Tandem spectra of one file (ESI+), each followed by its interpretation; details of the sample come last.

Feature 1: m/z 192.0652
**abundant** 174.0548 [C10H8NO2+] / 192.0653 [precursor]
**low abundance** 59.0493 / 105.0334 / 128.0493 / 156.0442 [C10H6NO+] / 172.9405 / 175.0585 / 175.1791 / 176.1068
Assignment: Ion formula C10H10NO3+; adduct and structure open. It comes off at 99 s.

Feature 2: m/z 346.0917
**abundant** 75.0260 / 282.0757 [C16H12NO4+] / 286.2192 / 310.0706 [C17H12NO5+] / 328.0808 [C17H14NO6+]
**less abundant** 117.0728 / 236.0704 [C15H10NO2+] / 264.0652 [C16H10NO3+] / 265.0712 / 266.0802 [C16H12NO3+] / 283.0804 / 304.2300 / 329.0840
**low abundance** 93.0366
Assignment: Likely formula C17H15NO7 ([M+H]+, ion C17H16NO7+). It comes off at 107 s.

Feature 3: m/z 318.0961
**abundant** 123.0439 [C7H7O2+] / 150.0547 [C8H8NO2+] / 152.0706 [C8H10NO2+] / 162.0547 [C9H8NO2+] / 257.0798 [C15H13O4+] / 272.0918 [C15H14NO4+] / 318.0972 [precursor]
**less abundant** 147.0434 [C9H7O2+] / 164.0694 / 167.0703 [C9H11O3+] / 190.0498 [C10H8NO3+] / 196.0601 [C9H10NO4+] / 208.0602 [C10H10NO4+] / 255.0654 [C15H11O4+]
Assignment: Likely formula C16H15NO6 ([M+H]+, ion C16H16NO6+). It comes off at 103 s.
Candidates for C16H15NO6 [M+H]+, with the chance of each: O=C(O)C1Cc2cc(O)c(O)cc2C(c2ccc(O)c(O)c2)N1 (26%); other (74%)

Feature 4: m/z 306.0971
**abundant** 178.0497 [C9H8NO3+] / 245.0679 [C13H11NO4+•] / 246.0755 [C13H12NO4+] / 260.0914 [C14H14NO4+] / 306.0967 [precursor]
**less abundant** 162.0549 [C9H8NO2+] / 206.0451 [C10H8NO4+] / 228.0655 [C13H10NO3+] / 248.0907 [C13H14NO4+] / 261.0941 / 275.0782 [C14H13NO5+•] / 278.1015 [C14H16NO5+] / 288.0862 [C15H14NO5+] / 291.0728 [C14H13NO6+•]
Assignment: Likely formula C15H15NO6 ([M+H]+, ion C15H16NO6+). It comes off at 102 s.

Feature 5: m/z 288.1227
**abundant** 123.0439 [C7H7O2+ from *Cc1ccc(O)c(O)c1] / 161.0596 [C10H9O2+] / 164.0704 [C9H10NO2+ from *C1NCCc2cc(O)c(O)cc21] / 271.0966 [C16H15O4+] / 288.1230 [precursor]
**less abundant** 119.0857 / 143.0490 [C10H7O+] / 165.0738 / 186.0761 / 193.0861 / 270.0761
**low abundance** 69.0698 / 137.0598 [C8H9O2+] / 167.0705
Assignment: Neutral formula C16H17NO4 ([M+H]+); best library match Tetrahydropapaveroline, SMILES C1Cc2cc(O)c(O)cc2C(Cc2ccc(O)c(O)c2)N1. It comes off at 111 s.

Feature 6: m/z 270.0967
**abundant** 176.0702 [C10H10NO2+] / 188.0702 [C11H10NO2+] / 206.0807 [C11H12NO3+] / 222.0757 [C11H12NO4+] / 224.0913 [C11H14NO4+] / 234.0756 [C12H12NO4+] / 270.0966 [precursor]
**less abundant** 189.0738 / 208.0595 [C10H10NO4+] / 252.0860 [C12H14NO5+]
**low abundance** 161.0592 [C10H9O2+] / 177.0546 [C10H9O3+] / 194.0813 [C10H12NO3+] / 223.0788
Assignment: Likely formula C12H15NO6 ([M+H]+, ion C12H16NO6+). Likely class: Tetrahydroisoquinolines. It comes off at 97 s.
Candidates for C12H15NO6 [M+H]+, with the chance of each: O=C(O)C1Cc2cc(O)c(O)cc2C(C(O)CO)N1 (34%); O=C(O)C1Cc2cc(O)c(O)cc2C(CO)(CO)N1 (in silico) (3%); other (63%)

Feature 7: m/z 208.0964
**abundant** 162.0546 [C9H8NO2+] / 208.0958 [precursor]
**less abundant** 163.0583 / 190.0496
**low abundance** 73.0647 / 83.0126 / 87.0438 / 99.0437 / 101.0231 / 111.0072 / 115.0387 / 134.0596 / 161.0588 [C10H9O2+] / 190.0861 [C11H12NO2+]
Assignment: Ion formula C11H14NO3+; adduct and structure open. It comes off at 93 s.

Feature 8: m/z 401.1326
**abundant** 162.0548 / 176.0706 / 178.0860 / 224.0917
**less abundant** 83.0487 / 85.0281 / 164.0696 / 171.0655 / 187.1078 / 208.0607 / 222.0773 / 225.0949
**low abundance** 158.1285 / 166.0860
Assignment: Unassigned. It comes off at 105 s.

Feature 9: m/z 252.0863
**abundant** 252.0865 [precursor]
**less abundant** 164.0703 [C9H10NO2+] / 176.0704 [C10H10NO2+] / 188.0702 [C11H10NO2+] / 206.0812 [C11H12NO3+] / 210.0756 [C10H12NO4+] / 222.0759 [C11H12NO4+] / 234.0764 [C12H12NO4+]
**low abundance** 120.0568 [C8H8O+•] / 149.0233 [C8H5O3+] / 189.0735 / 208.0596 [C10H10NO4+] / 224.0923 [C11H14NO4+] / 233.0997
Assignment: Ion formula C12H14NO5+; adduct and structure open. It comes off at 98 s.

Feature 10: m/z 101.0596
**abundant** 55.0545 [C4H7+] / 56.9650 / 59.0494 [C3H7O+] / 60.0443 / 61.0073 / 74.0963 / 83.0490 [C5H7O+] / 83.0853 / 85.0283 [C4H5O2+] / 101.0595 [precursor]
**less abundant** 57.0337 [C3H5O+] / 58.0652 / 59.0605 / 84.0442
Assignment: Ion formula C5H9O2+; adduct and structure open. Possibly formed in the source. It comes off at 98 s.

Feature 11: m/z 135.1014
**abundant** 73.0647 [C4H9O+] / 89.0596 [C4H9O2+]
**low abundance** 55.0544 / 59.0493 [C3H7O+] / 73.0283 / 74.0680 / 81.0697 / 91.0540 / 107.0491 / 117.0907 / 118.0319
Assignment: Ion formula C6H15O3+; adduct and structure open. It comes off at 106 s.

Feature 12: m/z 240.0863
**abundant** 176.0703 [C10H10NO2+] / 194.0809 [C10H12NO3+] / 222.0757 [C11H12NO4+] / 240.0862 [precursor]
**less abundant** 149.0596 [C9H9O2+] / 152.0703 [C8H10NO2+] / 177.0737
**low abundance** 135.0440 / 139.0386 / 161.0598 / 177.0547 / 181.0491 [C9H9O4+] / 195.0846 / 223.0792
Assignment: Likely formula C11H13NO5 ([M+H]+, ion C11H14NO5+). It comes off at 91 s.

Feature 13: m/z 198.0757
**abundant** 135.0438 [C8H7O2+] / 139.0388 [C7H7O3+] / 152.0704 [C8H10NO2+] / 181.0492 [C9H9O4+]
**less abundant** 163.0387 [C9H7O3+]
**low abundance** 93.0332 / 107.0490 [C7H7O+] / 111.0440 [C6H7O2+] / 137.0595 [C8H9O2+] / 153.0736 / 198.0763 [precursor]
Assignment: C9H11NO4, seen as [M+H]+. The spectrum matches dopa, NC(Cc1ccc(O)c(O)c1)C(=O)O (MSI level 2). It comes off at 90 s.

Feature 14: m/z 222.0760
**abundant** 149.0231 [C8H5O3+] / 176.0703 [C10H10NO2+] / 204.0652 [C11H10NO3+] / 222.0757 [precursor]
**less abundant** 175.0624 / 205.0685
**low abundance** 105.0700 / 133.0644 / 148.0755 / 161.0596 / 177.0544 / 178.0862
Assignment: Ion formula C11H12NO4+; adduct and structure open. It comes off at 92 s.

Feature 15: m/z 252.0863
**abundant** 188.0704 [C11H10NO2+] / 206.0811 [C11H12NO3+] / 252.0863 [precursor]
**less abundant** 234.0759 [C12H12NO4+]
**low abundance** 84.0444 [C4H6NO+] / 123.0440 [C7H7O2+] / 162.0546 [C9H8NO2+] / 163.0626 / 164.0703 [C9H10NO2+] / 178.0861 [C10H12NO2+] / 189.0545 / 189.0739 / 207.0844 / 250.1581
Assignment: Ion formula C12H14NO5+; adduct and structure open. It comes off at 109 s.

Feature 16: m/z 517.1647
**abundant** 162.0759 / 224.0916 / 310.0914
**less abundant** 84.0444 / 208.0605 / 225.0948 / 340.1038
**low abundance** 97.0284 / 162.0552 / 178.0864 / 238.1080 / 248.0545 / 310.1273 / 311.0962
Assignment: Unassigned. It comes off at 105 s.

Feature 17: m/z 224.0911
**abundant** 178.0860 [C10H12NO2+] / 180.1017 [C10H14NO2+] / 224.0915 [precursor]
**less abundant** 152.0701 [C8H10NO2+] / 161.0594 [C10H9O2+] / 177.0734 / 179.0895
**low abundance** 135.0438 / 139.0386 / 143.0489 / 145.0647 / 163.0751 / 176.0711 / 181.0491
Assignment: Ion formula C11H14NO4+; adduct and structure open. It comes off at 102 s.

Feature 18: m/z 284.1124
**abundant** 190.0859 [C11H12NO2+] / 202.0860 [C12H12NO2+] / 220.0965 [C12H14NO3+] / 236.0912 [C12H14NO4+] / 238.1069 [C12H16NO4+] / 248.0916 [C13H14NO4+] / 266.1024 [C13H16NO5+] / 284.1126 [precursor]
**less abundant** 86.0964 [C5H12N+] / 110.0713 / 156.0765 / 222.0761 [C11H12NO4+] / 224.0907 [C11H14NO4+] / 253.0864
Assignment: Ion formula C13H18NO6+; adduct and structure open. It comes off at 93 s.

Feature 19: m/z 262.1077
**abundant** 213.0542 [C13H9O3+] / 227.0702 [C14H11O3+] / 231.0889 [C13H13NO3+•] / 247.0840 [C13H13NO4+•] / 262.1069 [precursor]
**less abundant** 162.0546 [C9H8NO2+] / 191.0330 [C10H7O4+] / 195.0452 / 203.0704 [C12H11O3+] / 217.0866 [C13H13O3+] / 230.0809 [C13H12NO3+] / 234.1115 [C13H16NO3+] / 234.9900 / 245.0810 [C14H13O4+]
Assignment: Best ion formula, uncertain: C14H16NO4+. It comes off at 95 s.

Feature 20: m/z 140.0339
**abundant** 112.0392 [C5H6NO2+] / 122.0235 [C6H4NO2+] / 140.0341 [precursor]
**low abundance** 65.0386 / 81.0700 / 83.0489 / 93.0334 / 93.0698 / 94.0286 [C5H4NO+] / 95.0854 / 98.9614 / 111.0441 / 113.0424 / 123.0268
Assignment: Likely formula C6H5NO3 ([M+H]+, ion C6H6NO3+). It comes off at 99 s.
Candidates for C6H5NO3 [M+H]+, with the chance of each: 5-Hydroxypicolinic acid, O=C(O)c1ccc(O)cn1 (16%); 2-oxo-3H-pyridine-6-carboxylic acid, O=C1CC=CC(C(=O)O)=N1 (3%); other (81%)

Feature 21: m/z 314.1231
**abundant** 91.0541 [C7H7+] / 149.0233 [C8H5O3+] / 224.0916 [C11H14NO4+] / 278.1017 [C14H16NO5+] / 314.1224 [precursor]
**less abundant** 152.0706 [C8H10NO2+] / 178.0859 [C10H12NO2+] / 181.0495 [C9H9O4+] / 198.0763 [C9H12NO4+] / 208.0602 [C10H10NO4+] / 222.0759 [C11H12NO4+] / 232.0961 [C13H14NO3+] / 260.0911 [C14H14NO4+] / 268.1173 [C13H18NO5+]
Assignment: Ion formula C14H20NO7+; adduct and structure open. It comes off at 94 s.

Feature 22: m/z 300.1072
**abundant** 167.0701 [C9H11O3+] / 176.0705 [C10H10NO2+] / 218.0806 [C12H12NO3+] / 222.0757 [C11H12NO4+] / 236.0913 [C12H14NO4+] / 254.1023 [C12H16NO5+] / 264.0858 [C13H14NO5+] / 300.1076 [precursor]
**less abundant** 190.0862 [C11H12NO2+] / 191.0700 [C11H11O3+] / 194.0812 [C10H12NO3+] / 200.0707 [C12H10NO2+] / 208.0606 [C10H10NO4+] / 227.0701
Assignment: Likely formula C13H17NO7 ([M+H]+, ion C13H18NO7+). It comes off at 90 s.

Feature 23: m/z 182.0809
**abundant** 113.9636 / 119.0490 [C8H7O+] / 123.0439 [C7H7O2+] / 136.0756 [C8H10NO+] / 147.0439 [C9H7O2+] / 165.0545 [C9H9O3+]
**less abundant** 95.0490 [C6H7O+] / 97.9687 / 137.0790 / 138.0548 / 139.0388 / 141.9585 / 182.0808 [precursor]
**low abundance** 91.0541 [C7H7+]
Assignment: [M+H]+ of C9H11NO3. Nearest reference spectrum Tyrosine, C(=O)(O)C(N)Cc1ccc(O)cc1; the fit is partial, so an isomer is as likely. It comes off at 103 s.

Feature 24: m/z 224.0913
**abundant** 178.0860 [C10H12NO2+] / 180.1016 [C10H14NO2+] / 224.0914 [precursor]
**less abundant** 152.0702 [C8H10NO2+] / 161.0594 [C10H9O2+] / 179.0895
**low abundance** 135.0434 / 139.0387 / 145.0646 / 160.0754 / 163.0753 / 181.0490 / 181.1052 / 207.0649
Assignment: Ion formula C11H14NO4+; adduct and structure open. It comes off at 92 s.

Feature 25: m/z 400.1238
**abundant** 222.0752 [C11H12NO4+] / 354.1172 [C16H20NO8+]
**less abundant** 85.0281 [C4H5O2+] / 88.0582 / 97.0287 [C5H5O2+] / 111.0444 [C6H7O2+] / 184.1405 / 208.0605 [C10H10NO4+] / 210.0771 / 224.0924 [C11H14NO4+] / 226.9392 / 280.9168
Assignment: Formula only (level 4): ion C17H22NO10+; adduct uncertain. It comes off at 115 s.

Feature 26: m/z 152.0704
**abundant** 107.0489 [C7H7O+] / 135.0438 [C8H7O2+] / 152.0703 [precursor]
**less abundant** 73.0646 / 89.0594 / 106.0650 [C7H8N+] / 134.0598 [C8H8NO+] / 136.0471
**low abundance** 79.0540 / 105.0699 / 108.0523 / 109.0283 [C6H5O2+] / 125.0596 [C7H9O2+] / 135.1012
Assignment: Ion formula C8H10NO2+; adduct and structure open. Possibly formed in the source. It comes off at 94 s.

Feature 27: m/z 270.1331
**abundant** 72.0808 [C4H10N+] / 181.0494 [C9H9O4+] / 188.0708 [C11H10NO2+] / 209.0634 / 223.0794 / 225.0754 [C11H13O5+]
**less abundant** 176.0707 [C10H10NO2+] / 205.0694 / 208.0606 [C10H10NO4+] / 222.0756 [C11H12NO4+] / 224.0939 / 234.0754 / 251.0737
**low abundance** 211.1074
Assignment: Likely formula C13H19NO5 ([M+H]+, ion C13H20NO5+). Likely class: Benzene and substituted derivatives. It comes off at 114 s.
Candidates for C13H19NO5 [M+H]+, with the chance of each: 2-(dimethylamino)ethyl 4-hydroxy-3,5-dimethoxybenzoate, COc1cc(C(=O)OCCN(C)C)cc(OC)c1O (11%); COc1cc(C(=O)OC(C)N(C)C)cc(OC)c1O (in silico) (4%); other (85%)

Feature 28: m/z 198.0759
**abundant** 135.0438 [C8H7O2+] / 139.0387 [C7H7O3+] / 152.0703 [C8H10NO2+]
**less abundant** 153.0738 / 163.0387 [C9H7O3+] / 181.0491 [C9H9O4+]
**low abundance** 107.0489 / 111.0438 [C6H7O2+] / 136.0473 / 137.0594 / 140.0421 / 151.1642 / 152.9856 / 198.0754 [precursor]
Assignment: Ion formula C9H12NO4+; adduct and structure open. It comes off at 101 s.

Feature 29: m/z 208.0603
**abundant** 162.0546 [C9H8NO2+] / 208.0601 [precursor]
**low abundance** 83.0126 / 87.0441 / 99.0439 / 111.0076 / 115.0388 / 143.0339 / 161.0589 / 163.0586 / 190.0495 / 190.0857
Assignment: Ion formula C10H10NO4+; adduct and structure open. It comes off at 97 s.

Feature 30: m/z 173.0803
**abundant** 67.0542 [C5H7+] / 69.0698 [C5H9+] / 85.0283 [C4H5O2+] / 109.1012 / 111.0439 [C6H7O2+] / 113.0232 [C5H5O3+] / 113.0596 [C6H9O2+] / 113.9404 / 127.0392 [C6H7O3+] / 128.0707 / 131.0701 [C6H11O3+] / 132.0033 / 155.0702 [C8H11O3+] / 173.0800 [precursor]
Assignment: Ion formula C8H13O4+; adduct and structure open. Possibly formed in the source. It comes off at 113 s.

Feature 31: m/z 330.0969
**abundant** 98.9841 / 284.0912 [C16H14NO4+] / 330.0952 [precursor]
**less abundant** 91.0541 [C7H7+] / 149.0234 [C8H5O3+] / 176.0708 [C10H10NO2+] / 206.0445 [C10H8NO4+] / 208.0600 [C10H10NO4+] / 222.0760 [C11H12NO4+] / 249.0536 [C16H9O3+] / 251.0709 [C16H11O3+] / 267.0656 [C16H11O4+] / 285.0951 / 295.0609 [C17H11O5+]
Assignment: Ion formula C17H16NO6+; adduct and structure open. It comes off at 114 s.

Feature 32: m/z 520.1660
**abundant** 176.0704 [C10H10NO2+] / 208.0601 [C10H10NO4+] / 222.0759 [C11H12NO4+] / 264.0865 [C13H14NO5+] / 344.1331 [C15H22NO8+]
**less abundant** 97.0284 [C5H5O2+] / 164.0707 [C9H10NO2+] / 218.0817 [C12H12NO3+] / 224.0921 [C11H14NO4+] / 244.0965 [C14H14NO3+] / 290.1026 [C15H16NO5+] / 298.1278 [C14H20NO6+] / 308.1116 [C15H18NO6+] / 330.1182 [C14H20NO8+]
Assignment: Ion formula C21H30NO14+; adduct and structure open. It comes off at 104 s.

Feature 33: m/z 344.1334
**abundant** 164.0702 [C9H10NO2+] / 176.0704 [C10H10NO2+] / 208.0599 [C10H10NO4+] / 210.0758 [C10H12NO4+] / 222.0757 [C11H12NO4+] / 244.0967 [C14H14NO3+] / 264.0862 [C13H14NO5+] / 344.1335 [precursor]
**less abundant** 85.0282 [C4H5O2+] / 218.0813 [C12H12NO3+] / 262.1070 [C14H16NO4+] / 290.1020 [C15H16NO5+] / 298.1281 [C14H20NO6+] / 308.1120 [C15H18NO6+]
Assignment: Ion formula C15H22NO8+; adduct and structure open. It comes off at 100 s.

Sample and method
Organisms in the study include: Aspergillaceae sp., Meruliaceae sp.
MS platform: Q Exactive Plus
Extract: 50/50 methanol/water
Material: unwetted wood shavings
Data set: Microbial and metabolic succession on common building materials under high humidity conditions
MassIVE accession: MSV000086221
